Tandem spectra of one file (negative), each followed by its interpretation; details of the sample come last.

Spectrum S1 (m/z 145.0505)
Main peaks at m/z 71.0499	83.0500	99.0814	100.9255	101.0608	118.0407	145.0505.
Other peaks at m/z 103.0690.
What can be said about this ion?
Ion formula C6H9O4-; adduct and structure open. Class: Fatty Acyls. Retention time: 1524 s. Collision energy 40.
Peak formulas, by exact mass: 71.0499 C4H7O- (loss of C2H2O3); 83.0500 C5H7O- (loss of CH2O3); 101.0608 C5H9O2- (loss of CO2); 145.0505 precursor

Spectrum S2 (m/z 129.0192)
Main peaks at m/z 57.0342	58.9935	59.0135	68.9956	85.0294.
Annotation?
Ion formula C5H5O4-; adduct and structure open. Retention time: 1525 s. Collision energy 40.
Peak formulas, by exact mass: 57.0342 C3H5O- (loss of C2O3); 59.0135 C2H3O2- (loss of C3H2O2); 85.0294 C4H5O2- (loss of CO2)

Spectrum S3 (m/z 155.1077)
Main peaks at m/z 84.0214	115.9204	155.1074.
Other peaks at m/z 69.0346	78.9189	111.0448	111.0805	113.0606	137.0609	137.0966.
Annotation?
Ion C9H15O2-, likely [M-H]- of C9H16O2; structure open. Retention time: 1525 s. Collision energy 40.
Chance of each structure for C9H16O2 [M-H]-: 4-Hydroxynonenal, CCCCCC(O)C=CC=O, p=0.34; none of these, p=0.66
Peak formulas, by exact mass: 69.0346 C4H5O- (loss of C5H10O); 111.0448 C6H7O2- (loss of C3H8); 111.0805 C7H11O- (loss of C2H4O); 113.0606 C6H9O2- (loss of C3H6); 137.0966 C9H13O- (loss of H2O); 155.1074 precursor

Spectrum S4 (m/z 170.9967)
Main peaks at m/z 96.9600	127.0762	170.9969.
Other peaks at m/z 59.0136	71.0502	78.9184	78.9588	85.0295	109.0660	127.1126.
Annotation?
Ion formula C3H7O6S-; adduct and structure open. Class: Organic sulfuric acids and derivatives. Retention time: 1526 s. Collision energy 40.
Peak formulas, by exact mass: 59.0136 C2H3O2-; 96.9600 HO4S- (loss of C3H6O2); 170.9969 precursor

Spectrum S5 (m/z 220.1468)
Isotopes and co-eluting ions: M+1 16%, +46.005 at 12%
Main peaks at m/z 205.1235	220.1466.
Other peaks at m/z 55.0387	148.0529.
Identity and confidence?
Unassigned. Retention time: 1528 s. Collision energy 40.

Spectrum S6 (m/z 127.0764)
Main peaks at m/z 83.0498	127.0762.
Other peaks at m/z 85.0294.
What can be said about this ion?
Ion C7H11O2-, likely [M-H]- of C7H12O2; structure open. Retention time: 1528 s. Collision energy 40.
Peak formulas, by exact mass: 83.0498 C5H7O- (loss of C2H4O); 85.0294 C4H5O2- (loss of C3H6); 127.0762 precursor

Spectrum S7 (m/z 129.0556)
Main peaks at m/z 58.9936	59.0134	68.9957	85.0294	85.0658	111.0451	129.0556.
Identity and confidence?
Ion formula C6H9O3-; adduct and structure open. Retention time: 1529 s. Collision energy 40.
Peak formulas, by exact mass: 59.0134 C2H3O2- (loss of C4H6O); 85.0294 C4H5O2- (loss of C2H4O); 85.0658 C5H9O- (loss of CO2); 111.0451 C6H7O2- (loss of H2O); 129.0556 precursor

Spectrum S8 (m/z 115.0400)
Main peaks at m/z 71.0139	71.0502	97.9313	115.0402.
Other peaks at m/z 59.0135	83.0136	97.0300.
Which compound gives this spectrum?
Ion C5H7O3-, likely [M-H]- of C5H8O3; structure open. Retention time: 1530 s. Collision energy 40.
Chance of each structure for C5H8O3 [M-H]-: 5-oxopentanoate, O=CCCCC(=O)O, p=0.27; 6-hydroxyoxan-2-one, O=C1CCCC(O)O1, p=0.03; none of these, p=0.70
Peak formulas, by exact mass: 59.0135 C2H3O2- (loss of C3H4O); 71.0139 C3H3O2- (loss of C2H4O); 71.0502 C4H7O- (loss of CO2); 83.0136 C4H3O2- (loss of CH4O); 97.0300 C5H5O2- (loss of H2O); 115.0402 precursor

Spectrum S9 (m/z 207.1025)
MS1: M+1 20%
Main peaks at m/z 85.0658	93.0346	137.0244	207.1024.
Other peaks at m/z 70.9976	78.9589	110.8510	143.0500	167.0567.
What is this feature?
Ion C12H15O3-, likely [M-H]- of C12H16O3; structure open. Class: Benzene and substituted derivatives. Retention time: 1531 s. Collision energy 40.
Chance of each structure for C12H16O3 [M-H]-: Isoamyl salicylate, CC(C)CCOC(=O)c1ccccc1O, p=0.35; Amyl salicylate, CCCCCOC(=O)c1ccccc1O, p=0.21; 2-methylbutyl 2-hydroxybenzoate, CCC(C)COC(=O)c1ccccc1O, p=0.04; none of these, p=0.40
Peak formulas, by exact mass: 85.0658 C5H9O-; 93.0346 C6H5O-; 137.0244 C7H5O3- (loss of C5H10); 143.0500 C10H7O- (loss of C2H8O2); 207.1024 precursor

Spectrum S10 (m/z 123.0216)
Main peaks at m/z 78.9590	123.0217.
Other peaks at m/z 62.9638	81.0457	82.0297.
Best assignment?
Ion C3H8O3P-, likely [M-H]- of C3H9O3P; structure open. Class: Organic phosphonic acids and derivatives. Retention time: 1532 s. Collision energy 40.
Chance of each structure for C3H9O3P [M-H]-: propylphosphonic acid, CCCP(=O)(O)O, p=0.28; propan-2-ylphosphonic acid, CC(C)P(=O)(O)O, p=0.09; none of these, p=0.63
Peak formulas, by exact mass: 78.9590 O3P- (loss of C3H8); 123.0217 precursor

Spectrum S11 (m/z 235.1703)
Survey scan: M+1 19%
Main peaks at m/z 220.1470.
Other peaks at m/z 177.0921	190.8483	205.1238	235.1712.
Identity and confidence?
Ion C15H23O2-, likely [M-H]- of C15H24O2; structure open. Class: Phenols. Retention time: 1533 s. Collision energy 40.
Chance of each structure for C15H24O2 [M-H]-: 2,6-di-tert-butyl-4-methoxyphenol, COc1cc(C(C)(C)C)c(O)c(C(C)(C)C)c1, p=0.31; 2,5-Di-tert-butyl-4-methoxyphenol, COc1cc(C(C)(C)C)c(O)cc1C(C)(C)C, p=0.16; none of these, p=0.53
Peak formulas, by exact mass: 177.0921 C11H13O2- (loss of C4H10); 205.1238 C13H17O2- (loss of C2H6); 220.1470 C14H20O2-•; 235.1712 precursor

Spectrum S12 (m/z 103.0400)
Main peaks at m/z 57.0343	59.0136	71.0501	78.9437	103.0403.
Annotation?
Ion formula C4H7O3-; adduct and structure open. Retention time: 1533 s. Collision energy 40.
Peak formulas, by exact mass: 57.0343 C3H5O- (loss of CH2O2); 59.0136 C2H3O2- (loss of C2H4O); 103.0403 precursor

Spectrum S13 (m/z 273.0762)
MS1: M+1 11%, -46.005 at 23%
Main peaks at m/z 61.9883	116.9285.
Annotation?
No annotation. Retention time: 1533 s. Collision energy 40.

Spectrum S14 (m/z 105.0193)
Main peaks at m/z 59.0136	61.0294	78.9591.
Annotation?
Ion formula C3H5O4-; adduct and structure open. Retention time: 1534 s. Collision energy 40.
Peak formulas, by exact mass: 59.0136 C2H3O2- (loss of CH2O2); 61.0294 C2H5O2- (loss of CO2)

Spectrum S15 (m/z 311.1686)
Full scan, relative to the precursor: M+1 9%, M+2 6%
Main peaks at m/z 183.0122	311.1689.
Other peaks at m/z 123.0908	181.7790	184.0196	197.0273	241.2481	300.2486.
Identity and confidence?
Ion C17H27O3S-, likely [M-H]- of C17H28O3S; structure open. Class: Benzene and substituted derivatives. Retention time: 1535 s. Collision energy 40.
Chance of each structure for C17H28O3S [M-H]-: 4-undecan-3-ylbenzenesulfonic acid, CCCCCCCCC(CC)c1ccc(S(=O)(=O)O)cc1, p=0.13; 4-undecan-6-ylbenzenesulfonic acid, CCCCCC(CCCCC)c1ccc(S(=O)(=O)O)cc1, p=0.11; C11-LAS, CCCCCCC(CCCC)c1ccc(S(=O)(=O)O)cc1, p=0.07; 4-undecan-2-ylbenzenesulfonic acid, CCCCCCCCCC(C)c1ccc(S(=O)(=O)O)cc1, p=0.07; none of these, p=0.62
Peak formulas, by exact mass: 183.0122 C8H7O3S-; 184.0196 C8H8O3S-•; 197.0273 C9H9O3S-; 311.1689 precursor

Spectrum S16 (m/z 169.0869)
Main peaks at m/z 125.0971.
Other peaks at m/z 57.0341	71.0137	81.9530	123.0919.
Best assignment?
Ion C9H13O3-, likely [M-H]- of C9H14O3; structure open. Retention time: 1535 s. Collision energy 40.
Chance of each structure for C9H14O3 [M-H]-: CC(=O)C1CC(C(=O)O)C1(C)C, p=0.07; 2,2-dimethyl-4-oxocyclohexane-1-carboxylic acid, CC1(C)CC(=O)CCC1C(=O)O, p=0.07; 3,3-dimethyl-4-oxocyclohexane-1-carboxylic acid, CC1(C)CC(C(=O)O)CCC1=O, p=0.05; 2,2-dimethyl-5-oxocyclohexane-1-carboxylic acid, CC1(C)CCC(=O)CC1C(=O)O, p=0.04; 1-methyl-2-oxabicyclo[2.2.2]octane-3-carboxylic acid, CC12CCC(CC1)C(C(=O)O)O2, p=0.03; none of these, p=0.74
Peak formulas, by exact mass: 57.0341 C3H5O-; 71.0137 C3H3O2- (loss of C6H10O); 125.0971 C8H13O- (loss of CO2)

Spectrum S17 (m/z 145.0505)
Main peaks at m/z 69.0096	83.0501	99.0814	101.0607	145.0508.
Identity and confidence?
Ion formula C6H9O4-; adduct and structure open. Class: Fatty Acyls. Retention time: 1536 s. Collision energy 40.
Peak formulas, by exact mass: 83.0501 C5H7O- (loss of CH2O3); 101.0607 C5H9O2- (loss of CO2); 145.0508 precursor

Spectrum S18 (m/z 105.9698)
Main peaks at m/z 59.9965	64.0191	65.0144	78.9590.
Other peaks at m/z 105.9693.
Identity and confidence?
Ion formula CHNO3P-; adduct and structure open. Another ion of the same compound would help confirm this. Retention time: 1537 s. Collision energy 40.
Peak formulas, by exact mass: 78.9590 O3P- (loss of HCN); 105.9693 precursor

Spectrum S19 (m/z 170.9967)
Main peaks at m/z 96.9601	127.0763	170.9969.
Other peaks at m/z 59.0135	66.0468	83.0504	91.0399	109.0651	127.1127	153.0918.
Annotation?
Ion formula C3H7O6S-; adduct and structure open. Class: Organic sulfuric acids and derivatives. Retention time: 1537 s. Collision energy 40.
Peak formulas, by exact mass: 59.0135 C2H3O2-; 91.0399 C3H7O3- (loss of SO3); 96.9601 HO4S- (loss of C3H6O2); 170.9969 precursor

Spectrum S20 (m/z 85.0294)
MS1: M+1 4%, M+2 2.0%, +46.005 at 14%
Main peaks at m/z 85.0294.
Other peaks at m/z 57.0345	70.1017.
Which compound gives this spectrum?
Ion formula C4H5O2-; adduct and structure open. May be an in-source fragment. Retention time: 1539 s. Collision energy 40.
Peak formulas, by exact mass: 57.0345 C3H5O- (loss of CO); 85.0294 precursor

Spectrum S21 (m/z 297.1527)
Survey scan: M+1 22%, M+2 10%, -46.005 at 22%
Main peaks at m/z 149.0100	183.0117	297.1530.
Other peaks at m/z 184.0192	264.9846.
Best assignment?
Ion formula C16H25O3S-; adduct and structure open. Class: Benzene and substituted derivatives. Retention time: 1541 s. Collision energy 40.
Peak formulas, by exact mass: 183.0117 C8H7O3S-; 184.0192 C8H8O3S-•; 297.1530 precursor

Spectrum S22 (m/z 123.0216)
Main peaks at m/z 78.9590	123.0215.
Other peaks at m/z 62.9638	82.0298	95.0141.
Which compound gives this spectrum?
Ion C3H8O3P-, likely [M-H]- of C3H9O3P; structure open. Class: Organic phosphonic acids and derivatives. Retention time: 1542 s. Collision energy 40.
Chance of each structure for C3H9O3P [M-H]-: propylphosphonic acid, CCCP(=O)(O)O, p=0.28; propan-2-ylphosphonic acid, CC(C)P(=O)(O)O, p=0.09; none of these, p=0.63
Peak formulas, by exact mass: 78.9590 O3P- (loss of C3H8); 123.0215 precursor

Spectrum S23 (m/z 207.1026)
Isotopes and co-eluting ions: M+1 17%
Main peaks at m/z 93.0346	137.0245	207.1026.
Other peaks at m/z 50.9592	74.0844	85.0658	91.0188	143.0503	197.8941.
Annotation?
Ion C12H15O3-, likely [M-H]- of C12H16O3; structure open. Class: Benzene and substituted derivatives. Retention time: 1543 s. Collision energy 40.
Chance of each structure for C12H16O3 [M-H]-: Isoamyl salicylate, CC(C)CCOC(=O)c1ccccc1O, p=0.36; Amyl salicylate, CCCCCOC(=O)c1ccccc1O, p=0.21; 2-methylbutyl 2-hydroxybenzoate, CCC(C)COC(=O)c1ccccc1O, p=0.04; none of these, p=0.39
Peak formulas, by exact mass: 85.0658 C5H9O-; 93.0346 C6H5O-; 137.0245 C7H5O3- (loss of C5H10); 143.0503 C10H7O- (loss of C2H8O2); 207.1026 precursor

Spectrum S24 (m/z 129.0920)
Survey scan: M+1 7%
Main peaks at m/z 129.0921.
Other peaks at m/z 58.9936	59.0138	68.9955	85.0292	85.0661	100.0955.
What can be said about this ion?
Ion C7H13O2-, likely [M-H]- of C7H14O2; structure open. Class: Fatty Acyls. Retention time: 1543 s. Collision energy 40.
Chance of each structure for C7H14O2 [M-H]-: 3,4-dimethyl valeric acid, CC(C)C(C)CC(=O)O, p=0.04; 2-Ethyl-2-methylbutanoic acid, CCC(C)(CC)C(=O)O, p=0.04; 2,2-Dimethylpentanoic acid, CCCC(C)(C)C(=O)O, p=0.04; none of these, p=0.88
Peak formulas, by exact mass: 59.0138 C2H3O2- (loss of C5H10); 85.0292 C4H5O2- (loss of C3H8); 85.0661 C5H9O- (loss of C2H4O); 129.0921 precursor

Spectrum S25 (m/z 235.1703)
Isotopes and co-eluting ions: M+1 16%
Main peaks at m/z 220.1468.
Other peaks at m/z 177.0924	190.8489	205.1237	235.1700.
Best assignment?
Ion C15H23O2-, likely [M-H]- of C15H24O2; structure open. Class: Phenols. Retention time: 1543 s. Collision energy 40.
Chance of each structure for C15H24O2 [M-H]-: 2,6-di-tert-butyl-4-methoxyphenol, COc1cc(C(C)(C)C)c(O)c(C(C)(C)C)c1, p=0.31; 2,5-Di-tert-butyl-4-methoxyphenol, COc1cc(C(C)(C)C)c(O)cc1C(C)(C)C, p=0.16; none of these, p=0.53
Peak formulas, by exact mass: 177.0924 C11H13O2- (loss of C4H10); 205.1237 C13H17O2- (loss of C2H6); 220.1468 C14H20O2-•; 235.1700 precursor

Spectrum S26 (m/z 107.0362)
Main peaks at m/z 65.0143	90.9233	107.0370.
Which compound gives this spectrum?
Ion C4H3N4-, likely [M-H]- of C4H4N4; structure open. Retention time: 1543 s. Collision energy 40.
Peak formulas, by exact mass: 65.0143 C3HN2- (loss of CH2N2); 107.0370 precursor

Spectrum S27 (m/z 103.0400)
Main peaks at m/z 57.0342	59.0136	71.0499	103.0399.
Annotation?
Ion formula C4H7O3-; adduct and structure open. Retention time: 1544 s. Collision energy 40.
Peak formulas, by exact mass: 57.0342 C3H5O- (loss of CH2O2); 59.0136 C2H3O2- (loss of C2H4O); 103.0399 precursor

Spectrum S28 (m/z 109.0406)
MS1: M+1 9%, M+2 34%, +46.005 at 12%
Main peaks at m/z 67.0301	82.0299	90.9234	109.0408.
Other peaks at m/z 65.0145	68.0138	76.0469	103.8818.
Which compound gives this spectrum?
Ion C5H5N2O-, likely [M-H]- of C5H6N2O; structure open. Retention time: 1545 s. Collision energy 40.
Chance of each structure for C5H6N2O [M-H]-: 1-Acetylimidazole, CC(=O)n1ccnc1, p=0.30; 1-acetylaziridine-2-carbonitrile, CC(=O)N1CC1C#N, p=0.10; N-[(Z)-2-cyanoethenyl]acetamide, CC(=O)NC=CC#N, p=0.07; N-(1-cyanoethenyl)acetamide, C=C(C#N)NC(C)=O, p=0.04; none of these, p=0.49
Peak formulas, by exact mass: 65.0145 C3HN2- (loss of C2H4O); 67.0301 C3H3N2- (loss of C2H2O); 68.0138 C3H2NO- (loss of C2H3N); 82.0299 C4H4NO- (loss of HCN); 109.0408 precursor

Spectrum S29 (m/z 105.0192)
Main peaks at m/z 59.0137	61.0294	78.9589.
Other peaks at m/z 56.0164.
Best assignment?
Ion formula C3H5O4-; adduct and structure open. Retention time: 1545 s. Collision energy 40.
Peak formulas, by exact mass: 59.0137 C2H3O2- (loss of CH2O2); 61.0294 C2H5O2- (loss of CO2)

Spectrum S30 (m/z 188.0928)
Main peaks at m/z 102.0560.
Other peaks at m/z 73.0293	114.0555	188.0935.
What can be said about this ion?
Ion C8H14NO4-, likely [M-H]- of C8H15NO4; structure open. Class: Carboxylic acids and derivatives. Retention time: 1545 s. Collision energy 40.
Chance of each structure for C8H15NO4 [M-H]-: 3-(2-carboxypropylamino)-2-methylpropanoic acid, CC(CNCC(C)C(=O)O)C(=O)O, p=0.29; methyl 3-[(3-methoxy-3-oxopropyl)amino]propanoate, COC(=O)CCNCCC(=O)OC, p=0.05; none of these, p=0.66
Peak formulas, by exact mass: 73.0293 C3H5O2-; 102.0560 C4H8NO2- (loss of C4H6O2); 114.0555 C5H8NO2- (loss of C3H6O2); 188.0935 precursor

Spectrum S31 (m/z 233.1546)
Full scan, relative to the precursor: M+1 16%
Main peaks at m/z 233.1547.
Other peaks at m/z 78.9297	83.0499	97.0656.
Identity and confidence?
Ion formula C15H21O2-; adduct and structure open. Retention time: 1546 s. Collision energy 40.
Chance of each structure for C15H24O3 [M-H-H2O]-: Bisacurone, CC(C)=CC(=O)CC(C)C1C=CC(C)(O)C(O)C1, p=0.10; none of these, p=0.90
Peak formulas, by exact mass: 83.0499 C5H7O-; 97.0656 C6H9O-; 233.1547 precursor

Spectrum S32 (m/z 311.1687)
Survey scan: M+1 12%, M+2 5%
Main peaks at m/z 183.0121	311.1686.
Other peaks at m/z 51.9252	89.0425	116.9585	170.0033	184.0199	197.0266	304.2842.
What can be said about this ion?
Ion C17H27O3S-, likely [M-H]- of C17H28O3S; structure open. Class: Benzene and substituted derivatives. Retention time: 1546 s. Collision energy 40.
Chance of each structure for C17H28O3S [M-H]-: 4-undecan-3-ylbenzenesulfonic acid, CCCCCCCCC(CC)c1ccc(S(=O)(=O)O)cc1, p=0.13; 4-undecan-6-ylbenzenesulfonic acid, CCCCCC(CCCCC)c1ccc(S(=O)(=O)O)cc1, p=0.11; C11-LAS, CCCCCCC(CCCC)c1ccc(S(=O)(=O)O)cc1, p=0.07; 4-undecan-2-ylbenzenesulfonic acid, CCCCCCCCCC(C)c1ccc(S(=O)(=O)O)cc1, p=0.07; none of these, p=0.62
Peak formulas, by exact mass: 89.0425 C4H9S-; 183.0121 C8H7O3S-; 184.0199 C8H8O3S-•; 197.0266 C9H9O3S-; 311.1686 precursor

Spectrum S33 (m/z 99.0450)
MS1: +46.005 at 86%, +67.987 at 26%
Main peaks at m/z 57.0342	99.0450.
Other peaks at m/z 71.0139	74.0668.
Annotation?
Ion C5H7O2-, likely [M-H]- of C5H8O2; structure open. Retention time: 1547 s. Collision energy 40.
Chance of each structure for C5H8O2 [M-H]-: Acetylacetone, CC(=O)CC(C)=O, p=0.17; none of these, p=0.83
Peak formulas, by exact mass: 57.0342 C3H5O- (loss of C2H2O); 71.0139 C3H3O2- (loss of C2H4); 99.0450 precursor

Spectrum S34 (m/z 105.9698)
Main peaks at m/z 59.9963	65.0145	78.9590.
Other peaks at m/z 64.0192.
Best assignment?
Ion formula CHNO3P-; adduct and structure open. Another ion of the same compound would help confirm this. Retention time: 1548 s. Collision energy 40.
Peak formulas, by exact mass: 78.9590 O3P- (loss of HCN)

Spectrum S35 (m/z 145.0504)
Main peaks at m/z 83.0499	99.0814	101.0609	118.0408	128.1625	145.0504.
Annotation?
Ion formula C6H9O4-; adduct and structure open. Class: Fatty Acyls. Retention time: 1548 s. Collision energy 40.
Peak formulas, by exact mass: 83.0499 C5H7O- (loss of CH2O3); 101.0609 C5H9O2- (loss of CO2); 145.0504 precursor

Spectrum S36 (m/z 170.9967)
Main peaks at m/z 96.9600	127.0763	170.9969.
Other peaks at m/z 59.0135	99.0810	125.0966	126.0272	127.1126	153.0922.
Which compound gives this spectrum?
Ion formula C3H7O6S-; adduct and structure open. Class: Organic sulfuric acids and derivatives. Retention time: 1549 s. Collision energy 40.
Peak formulas, by exact mass: 59.0135 C2H3O2-; 96.9600 HO4S- (loss of C3H6O2); 170.9969 precursor

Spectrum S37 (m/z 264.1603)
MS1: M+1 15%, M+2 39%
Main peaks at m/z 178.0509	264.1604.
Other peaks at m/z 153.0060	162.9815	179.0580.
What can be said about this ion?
Ion C15H22NO3-, likely [M-H]- of C15H23NO3; structure open. Retention time: 1551 s. Collision energy 40.
Peak formulas, by exact mass: 178.0509 C9H8NO3- (loss of C6H14); 264.1604 precursor

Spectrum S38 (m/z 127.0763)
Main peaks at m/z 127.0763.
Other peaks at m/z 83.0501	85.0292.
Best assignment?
Ion C7H11O2-, likely [M-H]- of C7H12O2; structure open. Retention time: 1551 s. Collision energy 40.
Peak formulas, by exact mass: 83.0501 C5H7O- (loss of C2H4O); 85.0292 C4H5O2- (loss of C3H6); 127.0763 precursor

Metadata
Instrument: Thermo Q Exactive HF-X Orbitrap
This injection: method: data-dependent MS/MS, negative mode; run type: pooled QC; material: Brain; chromatography: HILIC; SeQuant ZIC- pHILIC (150 x 2.1mm,5um)
Data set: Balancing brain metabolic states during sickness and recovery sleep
